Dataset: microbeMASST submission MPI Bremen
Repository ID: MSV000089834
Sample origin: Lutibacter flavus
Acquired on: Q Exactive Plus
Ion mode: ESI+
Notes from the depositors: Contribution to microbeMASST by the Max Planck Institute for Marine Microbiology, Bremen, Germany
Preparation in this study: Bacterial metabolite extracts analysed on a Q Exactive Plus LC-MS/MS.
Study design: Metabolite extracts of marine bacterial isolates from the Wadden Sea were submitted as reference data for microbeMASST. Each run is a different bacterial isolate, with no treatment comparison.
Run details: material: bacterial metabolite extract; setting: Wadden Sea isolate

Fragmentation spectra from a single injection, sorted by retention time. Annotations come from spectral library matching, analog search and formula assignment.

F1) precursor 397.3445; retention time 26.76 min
57.0703 17 C4H9+
67.0547 4 C5H7+
69.0702 4 C5H9+
71.0494 19 C4H7O+
71.0858 14 C5H11+
81.0700 16 C6H9+
83.0856 5 C6H11+
95.0855 11 C7H11+
99.0439 16
107.0852 4 C8H11+
109.1011 19 C8H13+
145.1004 5 C11H13+
159.1159 4 C12H15+
161.1323 4 C12H17+
173.1165 4
173.1310 5
267.2096 11 C20H27+ (C8H18O lost)
271.2408 14 C20H31+ (C8H14O lost)
285.2202 19 C20H29O+ (C8H16 lost)
297.2564 4 C22H33+ (C6H12O lost)
379.3344 41 C28H43+ (H2O lost)
397.3437 100 C28H45O+ (precursor)
ID: Ion formula C28H45O+; adduct and structure open. Likely class: Steroids and steroid derivatives.

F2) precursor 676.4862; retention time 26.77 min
57.0704 11 C4H9+
58.0657 13 C3H8N+
67.0546 12 C5H7+
69.0702 19 C5H9+
71.0858 9 C5H11+
81.0700 30 C6H9+
83.0857 19 C6H11+
85.0649 7 C5H9O+
85.1012 7 C6H13+
95.0855 37 C7H11+
97.1011 19 C7H13+
109.1010 17 C8H13+
111.1166 13 C8H15+
121.1008 13 C9H13+
123.1164 14 C9H15+
135.1163 11 C10H15+
137.1319 10 C10H17+
147.1159 7 C11H15+
237.2201 11 C16H29O+
280.2618 6
521.4180 35 C32H57O5+ (C4H14NO3P lost)
535.4697 100 C34H63O4+ (C2H8NO4P lost)
ID: Ion formula C36H71NO8P+; adduct and structure open.

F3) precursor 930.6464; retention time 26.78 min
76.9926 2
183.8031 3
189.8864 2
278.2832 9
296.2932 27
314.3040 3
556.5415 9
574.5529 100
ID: No confident match or formula.

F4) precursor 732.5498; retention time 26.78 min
57.0704 23 C4H9+
58.0656 35 C3H8N+
67.0546 11 C5H7+
69.0703 13 C5H9+
71.0859 21 C5H11+
81.0701 25 C6H9+
83.0857 21 C6H11+
85.1013 15 C6H13+
95.0855 33 C7H11+
97.1012 19 C7H13+
109.1010 21 C8H13+
111.1166 9 C8H15+
121.1008 8 C9H13+
123.1164 11 C9H15+
135.1162 7 C10H15+
137.1319 6 C10H17+
184.0725 42 C5H15NO4P+
237.2204 5 C16H29O+
239.2360 8 C16H31O+
265.2515 9 C18H33O+
577.5162 100 C37H69O4+ (C3H10NO4P lost)
647.4212 6
ID: C40H79NO8P+; most likely C40H78NO8P as [M+H]+. No structure assigned. Likely class: Glycerophospholipids.
Candidates for C40H78NO8P [M+H]+, with the chance of each: PE-NMe(18:0/16:1(9Z)), CCCCCCC=CCCCCCCCC(=O)OC(COC(=O)CCCCCCCCCCCCCCCCC)COP(=O)(O)OCCNC: 19% | PE-NMe(16:1(9Z)/18:0), CCCCCCC=CCCCCCCCC(=O)OCC(COP(=O)(O)OCCNC)OC(=O)CCCCCCCCCCCCCCCCC: 16% | something else: 65%

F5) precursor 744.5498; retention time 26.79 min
57.0703 3
58.0657 10 C3H8N+
67.0545 4 C5H7+
69.0702 6 C5H9+
81.0701 8 C6H9+
83.0857 8 C6H11+
86.0966 4 C5H12N+
95.0855 8 C7H11+
97.1012 7 C7H13+
109.1010 5 C8H13+
111.1166 3
121.1009 5 C9H13+
123.1163 3
135.1161 5 C10H15+
149.1317 3
184.0726 100 C5H15NO4P+
195.0020 3
237.2200 4
550.5153 4
575.4986 3
589.5162 26 C38H69O4+ (C3H10NO4P lost)
603.5295 2
ID: Ion formula C41H79NO8P+; adduct and structure open. Likely class: Glycerophospholipids.

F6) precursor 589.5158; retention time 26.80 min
55.0548 33 C4H7+
57.0704 25 C4H9+
67.0546 53 C5H7+
69.0702 95 C5H9+
71.0859 18 C5H11+
79.0543 12 C6H7+
81.0701 89 C6H9+
83.0857 94 C6H11+
93.0699 22 C7H9+
95.0855 100 C7H11+
97.1012 66 C7H13+
107.0854 25 C8H11+
109.1010 64 C8H13+
111.1166 26 C8H15+
121.1008 52 C9H13+
123.1166 28 C9H15+
135.1163 53 C10H15+
137.1321 16 C10H17+
149.1315 28 C11H17+
163.1473 13 C12H19+
237.2207 17 C16H29O+
589.5172 28 C38H69O4+ (precursor)
ID: Ion formula C38H69O4+; adduct and structure open. Likely class: Glycerolipids.

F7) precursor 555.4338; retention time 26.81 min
69.0702 2
70.0655 24 C4H8N+
110.1502 2
115.0863 100 C5H11N2O+
116.0701 3
133.0968 4
135.1167 5 C10H15+
159.0758 3
277.1900 10 C16H25N2O2+
295.1995 44
296.1837 11
313.2095 23
331.2217 4 C16H31N2O5+
357.3113 5 C20H41N2O3+ (C11H18O3 lost)
555.4366 3 C31H59N2O6+ (precursor)
ID: C31H59N2O6+; most likely C31H58N2O6 as [M+H]+. No structure assigned.

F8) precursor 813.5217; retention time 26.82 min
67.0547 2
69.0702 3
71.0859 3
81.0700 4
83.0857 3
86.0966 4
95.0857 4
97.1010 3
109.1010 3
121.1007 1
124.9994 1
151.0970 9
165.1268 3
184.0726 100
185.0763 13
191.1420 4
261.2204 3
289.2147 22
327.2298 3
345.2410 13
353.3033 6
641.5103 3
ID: No confident match or formula.

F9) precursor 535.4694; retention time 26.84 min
55.0548 17 C4H7+
57.0704 59 C4H9+
67.0547 44 C5H7+
69.0703 67 C5H9+
71.0859 47 C5H11+
81.0701 80 C6H9+
83.0857 55 C6H11+
85.1013 30 C6H13+
93.0699 13 C7H9+
95.0855 100 C7H11+
97.1012 44 C7H13+
107.0854 10 C8H11+
109.1010 49 C8H13+
111.1166 32 C8H15+
121.1008 33 C9H13+
123.1164 32 C9H15+
135.1163 30 C10H15+
137.1317 18 C10H17+
149.1319 13 C11H17+
219.2095 9 C16H27+
237.2204 16 C16H29O+
535.4698 36 C34H63O4+ (precursor)
ID: Ion formula C34H63O4+; adduct and structure open.

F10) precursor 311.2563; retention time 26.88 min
55.0548 21 C4H7+
57.0340 31 C3H5O+
57.0704 23 C4H9+
67.0546 31 C5H7+
69.0702 53 C5H9+
71.0858 14 C5H11+
81.0700 52 C6H9+
83.0857 58 C6H11+
93.0700 14 C7H9+
95.0856 44 C7H11+
97.1012 39 C7H13+
107.0854 19 C8H11+
109.1011 21 C8H13+
111.1169 12 C8H15+
121.1009 44 C9H13+ (C10H22O3 lost)
123.1165 14 C9H15+ (C10H20O3 lost)
135.1161 33 C10H15+ (C9H20O3 lost)
137.1316 12 C10H17+ (C9H18O3 lost)
149.1319 19 C11H17+ (C8H18O3 lost)
219.2100 9 C16H27+ (C3H8O3 lost)
237.2197 9
311.2566 100 C19H35O3+ (precursor)
ID: Ion formula C19H35O3+; adduct and structure open. Likely class: Glycerolipids.

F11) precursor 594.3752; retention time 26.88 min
57.0704 8 C4H9+
67.0546 14 C5H7+
69.0702 9 C5H9+
81.0700 15 C6H9+
83.0856 8 C6H11+
95.0855 21 C7H11+
97.1011 8 C7H13+
109.1010 50 C8H13+
111.1167 8 C8H15+
124.0061 9
126.0016 8
155.1059 14 C9H15O2+
173.1165 22 C9H17O3+
184.0726 30 C5H15NO4P+
320.2235 11
321.2267 16 C16H33O6+
322.2213 26 C15H32NO6+
336.2369 14 C16H34NO6+
340.2322 13
439.3041 11 C25H43O6+ (C4H14NO3P lost)
453.3554 100 C27H49O5+ (C2H8NO4P lost)
558.4373 8
ID: Ion formula C29H57NO9P+; adduct and structure open.

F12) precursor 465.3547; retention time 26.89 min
55.0547 6 C4H7+
57.0703 5 C4H9+
67.0547 55 C5H7+
69.0704 13 C5H9+
81.0700 26 C6H9+
83.0857 21 C6H11+
93.0702 7 C7H9+
95.0856 25 C7H11+
97.1012 10 C7H13+
107.0854 7 C8H11+
109.1010 100 C8H13+
119.0850 7 C9H11+
121.1009 13 C9H13+
123.1166 8 C9H15+
135.1162 14 C10H15+
137.0956 6 C9H13O+
137.1321 5 C10H17+
155.1059 11 C9H15O2+
173.1165 17 C9H17O3+
219.2094 5 C16H27+
237.2206 6 C16H29O+
465.3574 14 C28H49O5+ (precursor)
ID: Ion formula probably C28H49O5+. Possibly formed in the source.

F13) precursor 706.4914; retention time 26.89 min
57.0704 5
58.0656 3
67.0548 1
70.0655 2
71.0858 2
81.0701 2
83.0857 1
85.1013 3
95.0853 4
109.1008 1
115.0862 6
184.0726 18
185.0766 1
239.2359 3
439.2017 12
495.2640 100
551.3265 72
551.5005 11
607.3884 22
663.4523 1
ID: No confident match or formula.

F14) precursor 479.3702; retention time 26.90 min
55.0548 7 C4H7+
57.0704 11 C4H9+
67.0546 81 C5H7+
69.0702 29 C5H9+
71.0494 13 C4H7O+
81.0701 100 C6H9+
83.0858 32 C6H11+
85.0650 22 C5H9O+
93.0701 17 C7H9+
95.0856 46 C7H11+
97.1011 28 C7H13+
107.0854 6 C8H11+
109.1010 79 C8H13+
121.1008 31 C9H13+
123.1164 32 C9H15+
133.1002 19 C10H13+
135.1161 21 C10H15+
137.1318 6 C10H17+
173.1167 11 C9H17O3+
187.1324 14 C10H19O3+
237.2206 6 C16H29O+
479.3701 27 C29H51O5+ (precursor)
ID: Ion formula C29H51O5+; adduct and structure open.

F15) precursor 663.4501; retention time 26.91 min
57.0699 2
383.1388 4 C22H24O4P+
439.2012 28 C26H32O4P+
495.2637 100 C30H40O4P+ (C12H24 lost)
551.3261 26 C34H48O4P+ (C8H16 lost)
607.3880 3 C38H56O4P+ (C4H8 lost)
ID: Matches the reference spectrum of Tris(2,4-di-tert-butylphenyl)phosphate. Formula C42H63O4P, ion [M+H]+, structure CC(C)(C)c1ccc(OP(=O)(Oc2ccc(C(C)(C)C)cc2C(C)(C)C)Oc2ccc(C(C)(C)C)cc2C(C)(C)C)c(C(C)(C)C)c1.

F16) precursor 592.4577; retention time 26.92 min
57.0704 3
69.0702 3
71.0859 2
81.0700 5 C6H9+
83.0857 4
95.0855 7 C7H11+
97.1013 3
109.1010 8 C8H13+
123.1165 3
124.0059 33 C2H6NO3S+
238.2518 3
252.2675 2
254.2469 2
320.2237 100 C16H34NO3S+
334.2392 41 C17H36NO3S+
338.2341 43 C16H36NO4S+
352.2499 18 C17H38NO4S+
362.2347 2
439.2008 3
495.2647 5
556.4368 15 C32H62NO4S+ (2 H2O lost)
574.4463 7
ID: C32H66NO6S+; most likely C32H65NO6S as [M+H]+. No structure assigned.
Candidates for C32H65NO6S [M+H]+, with the chance of each: CCCCCCCCCCCCCCC(O)C(=O)NC(CS(=O)(=O)O)C(O)CCCCCCCCCCCCC: 10% | something else: 90%

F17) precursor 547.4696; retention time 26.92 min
55.0548 27 C4H7+
57.0705 22 C4H9+
67.0546 60 C5H7+
69.0703 86 C5H9+
71.0859 15 C5H11+
79.0544 13 C6H7+
81.0701 100 C6H9+
83.0857 73 C6H11+
93.0700 29 C7H9+
95.0855 92 C7H11+
97.1012 63 C7H13+
107.0854 27 C8H11+
109.1010 41 C8H13+
111.1167 21 C8H15+
121.1008 71 C9H13+
123.1165 33 C9H15+
135.1163 59 C10H15+
137.1319 20 C10H17+
149.1319 22 C11H17+
219.2094 18 C16H27+
237.2203 25 C16H29O+
547.4693 33 C35H63O4+ (precursor)
ID: Ion formula C35H63O4+; adduct and structure open. Likely class: Glycerolipids.

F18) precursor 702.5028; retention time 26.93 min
55.0547 5 C4H7+
57.0704 5 C4H9+
67.0546 13 C5H7+
69.0702 19 C5H9+
81.0701 26 C6H9+
83.0857 18 C6H11+
95.0856 28 C7H11+
97.1012 18 C7H13+
109.1010 14 C8H13+
111.1167 10 C8H15+
121.1009 17 C9H13+
123.1165 10 C9H15+
135.1163 15 C10H15+
137.1319 7 C10H17+
149.1316 8 C11H17+
184.0725 14 C5H15NO4P+
219.2097 5 C16H27+
237.2202 14 C16H29O+
251.2358 13 C17H31O+
311.2570 5 C19H35O3+
508.4338 5 C31H58NO4+ (C7H15O4P lost)
561.4854 100 C36H65O4+ (C2H8NO4P lost)
ID: Ion formula C38H73NO8P+; adduct and structure open. Likely class: Glycerophospholipids.

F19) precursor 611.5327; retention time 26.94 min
70.0655 29 C4H8N+
81.0701 3
83.0857 2
84.0808 2 C5H10N+
95.0857 2
97.1011 3
115.0864 100 C5H11N2O+
116.0705 6 C5H10NO2+
123.1165 2
129.1019 2 C6H13N2O+
133.0967 3 C5H13N2O2+
141.0653 3 C6H9N2O2+
159.0759 3 C6H11N2O3+
305.2940 2
333.2885 9 C21H37N2O+
351.2991 23 C21H39N2O2+
352.2831 10 C21H38NO3+
356.0697 1
357.3090 4
369.3095 13 C21H41N2O3+
387.3195 3
611.5340 2 C36H71N2O5+ (precursor)
ID: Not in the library, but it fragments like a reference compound (CCCCCCCCCCCCCCC(=O)OC(CCCCCCC)CCCCCCC(=O)NC(CCCN)C(=O)O) offset by +14.0157 = +CH2. Ion C36H71N2O5+, neutral C36H70N2O5. Reads as one more CH2 (methylated form or homolog). The scaffold is a hypothesis.

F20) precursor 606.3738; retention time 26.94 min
67.0547 19 C5H7+
69.0702 7 C5H9+
81.0701 13 C6H9+
83.0858 11 C6H11+
95.0854 15 C7H11+
97.1011 8 C7H13+
109.1010 50 C8H13+
111.1166 6 C8H15+
121.1007 8 C9H13+
135.1162 8 C10H15+
155.1058 12 C9H15O2+
173.1168 23 C9H17O3+
180.1381 5 C11H18NO+
184.0727 22 C5H15NO4P+
219.2100 5 C16H27+
229.1428 5 C12H21O4+
237.2201 14 C16H29O+
311.2560 15
334.2396 20
352.1490 5
352.2498 8
465.3556 100 C28H49O5+ (C2H8NO4P lost)
ID: Ion formula C30H57NO9P+; adduct and structure open. Likely class: Glycerophospholipids.

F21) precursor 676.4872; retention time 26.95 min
57.0704 11 C4H9+
58.0656 12 C3H8N+
67.0546 13 C5H7+
69.0702 17 C5H9+
71.0858 9 C5H11+
81.0700 31 C6H9+
83.0857 18 C6H11+
85.0649 7 C5H9O+
85.1012 8 C6H13+
95.0855 38 C7H11+
97.1012 20 C7H13+
109.1010 18 C8H13+
111.1166 13 C8H15+
121.1008 13 C9H13+
123.1164 13 C9H15+
135.1162 11 C10H15+
137.1317 10 C10H17+
165.1264 5 C11H17O+
184.0728 6 C5H15NO4P+
237.2202 13 C16H29O+
521.4180 39 C32H57O5+ (C4H14NO3P lost)
535.4696 100 C34H63O4+ (C2H8NO4P lost)
ID: Ion formula C36H71NO8P+; adduct and structure open.

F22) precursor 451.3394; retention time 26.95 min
55.0548 3
57.0704 4 C4H9+
67.0546 10 C5H7+
69.0703 14 C5H9+
71.0858 2
77.9640 2
81.0701 18 C6H9+
83.0857 12 C6H11+
93.0700 2
95.0856 100 C7H11+
97.0644 2
97.1011 7 C7H13+
109.1010 3
121.1006 9 C9H13+
123.1170 2
135.1164 7 C10H15+
141.0904 8 C8H13O2+
149.1322 2
159.1008 10 C8H15O3+
219.2097 3
237.2198 2
451.3412 10 C27H47O5+ (precursor)
ID: Ion formula C27H47O5+; adduct and structure open.

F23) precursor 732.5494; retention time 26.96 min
57.0704 20 C4H9+
58.0657 30 C3H8N+
67.0546 11 C5H7+
69.0703 15 C5H9+
71.0859 19 C5H11+
81.0701 20 C6H9+
83.0857 17 C6H11+
85.1013 13 C6H13+
95.0855 28 C7H11+
97.1011 17 C7H13+
109.1009 17 C8H13+
111.1166 6 C8H15+
121.1008 7 C9H13+
123.1164 10 C9H15+
135.1162 8 C10H15+
137.1318 5 C10H17+
184.0726 38 C5H15NO4P+
237.2206 4 C16H29O+
239.2358 8 C16H31O+
265.2515 8 C18H33O+
577.5161 100 C37H69O4+ (C3H10NO4P lost)
647.4165 5
ID: C40H79NO8P+; most likely C40H78NO8P as [M+H]+. No structure assigned.
Candidates for C40H78NO8P [M+H]+, with the chance of each: PE-NMe(18:0/16:1(9Z)), CCCCCCC=CCCCCCCCC(=O)OC(COC(=O)CCCCCCCCCCCCCCCCC)COP(=O)(O)OCCNC: 19% | PE-NMe(16:1(9Z)/18:0), CCCCCCC=CCCCCCCCC(=O)OCC(COP(=O)(O)OCCNC)OC(=O)CCCCCCCCCCCCCCCCC: 16% | something else: 65%

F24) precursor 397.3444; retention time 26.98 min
57.0703 17 C4H9+
67.0546 6 C5H7+
69.0701 7 C5H9+
71.0493 26 C4H7O+
71.0859 7 C5H11+
81.0698 19 C6H9+
83.0856 7 C6H11+
85.0762 8
85.1010 5 C6H13+
95.0854 16 C7H11+
97.1014 6 C7H13+
99.0436 14
109.1008 19 C8H13+
121.1008 4 C9H13+
123.1167 6 C9H15+
267.2092 5
271.2405 7 C20H31+ (C8H14O lost)
285.2205 21 C20H29O+ (C8H16 lost)
315.2655 6
353.2644 4
379.3339 37 C28H43+ (H2O lost)
397.3446 100 C28H45O+ (precursor)
ID: Ion formula C28H45O+; adduct and structure open. Likely class: Steroids and steroid derivatives.

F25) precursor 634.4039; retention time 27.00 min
67.0545 15 C5H7+
69.0702 9 C5H9+
71.0494 7 C4H7O+
81.0700 29 C6H9+
83.0856 11 C6H11+
85.0650 16 C5H9O+
95.0856 27 C7H11+
97.1011 11 C7H13+
109.1010 12 C8H13+
111.1167 8 C8H15+
121.1006 14 C9H13+
123.1161 13 C9H15+
135.1163 14 C10H15+
137.1316 8 C10H17+
147.1161 13 C11H15+
165.1267 12 C11H17O+
184.0724 100 C5H15NO4P+
208.1691 13 C13H22NO+
237.2195 13
311.2567 8 C19H35O3+
380.1816 7 C16H31NO7P+
493.3829 100
ID: Ion formula C32H61NO9P+; adduct and structure open. Likely class: Glycerophospholipids.

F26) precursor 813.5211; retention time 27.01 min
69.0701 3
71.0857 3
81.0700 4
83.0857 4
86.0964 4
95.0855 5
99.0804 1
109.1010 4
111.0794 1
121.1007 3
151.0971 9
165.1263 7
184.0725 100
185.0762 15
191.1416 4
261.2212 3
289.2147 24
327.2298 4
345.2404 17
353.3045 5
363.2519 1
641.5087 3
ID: Not annotated.

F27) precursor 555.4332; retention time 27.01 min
68.0462 3
70.0654 31 C4H8N+
81.0700 5 C6H9+
115.0863 100 C5H11N2O+
192.9950 3
270.0983 3
277.1912 13 C16H25N2O2+
295.1996 46
296.1837 4
313.2112 17 C16H29N2O4+
331.2194 4
365.7229 3
435.1512 3
443.2184 3
470.7118 3
499.2740 7
ID: C31H59N2O6+; most likely C31H58N2O6 as [M+H]+. No structure assigned. Likely class: Carboxylic acids and derivatives.
